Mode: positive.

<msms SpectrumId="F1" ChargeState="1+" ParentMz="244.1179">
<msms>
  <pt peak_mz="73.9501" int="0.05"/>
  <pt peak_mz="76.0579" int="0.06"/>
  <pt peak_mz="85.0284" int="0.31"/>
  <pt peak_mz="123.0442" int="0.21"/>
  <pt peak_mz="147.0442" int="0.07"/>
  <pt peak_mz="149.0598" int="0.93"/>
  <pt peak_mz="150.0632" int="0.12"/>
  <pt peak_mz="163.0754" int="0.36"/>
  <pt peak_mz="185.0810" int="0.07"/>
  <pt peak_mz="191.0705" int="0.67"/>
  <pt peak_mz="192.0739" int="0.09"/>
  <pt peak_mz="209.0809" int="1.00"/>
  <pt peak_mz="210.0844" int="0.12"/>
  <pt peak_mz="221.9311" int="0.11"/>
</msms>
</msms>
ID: Ion C11H18NO5+, likely [M+NH4]+ of C11H14O5; structure open. Estimated probability 0.98. It comes off at 1.3 min.
Structure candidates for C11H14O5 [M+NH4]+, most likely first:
  21% 4-Hydroxy-5-(3,5-dihydroxyphenyl)valeric acid, O=C(O)CCC(O)Cc1cc(O)cc(O)c1
  79% something else
Peak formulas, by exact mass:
  85.0284 = C4H5O2+
  123.0442 = C7H7O2+
  147.0442 = C9H7O2+ loss of C2H11NO3
  149.0598 = C9H9O2+ loss of C2H9NO3
  163.0754 = C10H11O2+ loss of CH7NO3
  185.0810 = C9H13O4+ loss of C2H5NO
  191.0705 = C11H11O3+ loss of 2 H2O + NH3
  209.0809 = C11H13O4+ loss of H2O + NH3

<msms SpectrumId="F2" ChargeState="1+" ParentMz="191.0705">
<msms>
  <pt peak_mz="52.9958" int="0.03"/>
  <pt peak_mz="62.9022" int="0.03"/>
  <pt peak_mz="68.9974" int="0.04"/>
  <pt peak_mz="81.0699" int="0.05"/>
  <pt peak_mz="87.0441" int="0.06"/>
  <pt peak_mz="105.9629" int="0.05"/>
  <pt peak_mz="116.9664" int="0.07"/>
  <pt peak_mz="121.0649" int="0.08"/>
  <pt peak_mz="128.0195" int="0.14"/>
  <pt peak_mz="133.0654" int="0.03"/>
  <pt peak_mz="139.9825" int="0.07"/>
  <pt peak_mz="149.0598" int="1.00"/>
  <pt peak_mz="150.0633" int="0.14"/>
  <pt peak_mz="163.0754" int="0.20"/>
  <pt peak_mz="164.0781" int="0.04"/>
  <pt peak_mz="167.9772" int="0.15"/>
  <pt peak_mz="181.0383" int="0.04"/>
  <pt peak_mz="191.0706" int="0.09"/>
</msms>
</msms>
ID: Ion formula C11H11O3+; adduct and structure open. May be an in-source fragment. Estimated probability 0.98. It comes off at 1.3 min.
Peak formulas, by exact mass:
  87.0441 = C4H7O2+
  121.0649 = C8H9O+ loss of C3H2O2
  149.0598 = C9H9O2+ loss of C2H2O
  163.0754 = C10H11O2+ loss of CO
  191.0706 = C11H11O3+ (precursor)

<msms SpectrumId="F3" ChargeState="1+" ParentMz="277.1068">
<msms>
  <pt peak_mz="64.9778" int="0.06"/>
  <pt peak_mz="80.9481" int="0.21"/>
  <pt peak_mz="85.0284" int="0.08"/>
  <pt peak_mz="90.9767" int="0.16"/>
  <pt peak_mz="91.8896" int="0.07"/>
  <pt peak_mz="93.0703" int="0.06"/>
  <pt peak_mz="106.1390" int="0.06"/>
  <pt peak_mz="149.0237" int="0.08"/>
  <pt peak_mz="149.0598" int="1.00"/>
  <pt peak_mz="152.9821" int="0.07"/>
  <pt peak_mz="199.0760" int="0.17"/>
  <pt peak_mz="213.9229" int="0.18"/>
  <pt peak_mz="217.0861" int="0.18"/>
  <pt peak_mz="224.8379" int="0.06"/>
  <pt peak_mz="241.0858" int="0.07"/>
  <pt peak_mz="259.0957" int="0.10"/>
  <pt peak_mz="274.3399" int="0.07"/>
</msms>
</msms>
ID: Ion formula C15H17O5+; adduct and structure open. Estimated probability 0.98. It comes off at 2.0 min.
Peak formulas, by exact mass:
  85.0284 = C4H5O2+
  93.0703 = C7H9+
  149.0237 = C8H5O3+
  149.0598 = C9H9O2+
  199.0760 = C13H11O2+ loss of C2H6O3
  217.0861 = C13H13O3+ loss of C2H4O2
  241.0858 = C15H13O3+ loss of 2 H2O

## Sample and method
Organism: Homo sapiens
Instrument: Q Exactive
Preparation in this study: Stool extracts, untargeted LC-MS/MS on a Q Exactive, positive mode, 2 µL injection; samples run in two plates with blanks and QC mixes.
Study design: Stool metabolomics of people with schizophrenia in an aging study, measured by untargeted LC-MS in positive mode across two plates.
Sample: method: positive mode, Q Exactive; material: stool; clinical group: schizophrenia
Title: Schizophrenia and aging study
Tags: Metabolomics, Stool, LC/MS
Accession: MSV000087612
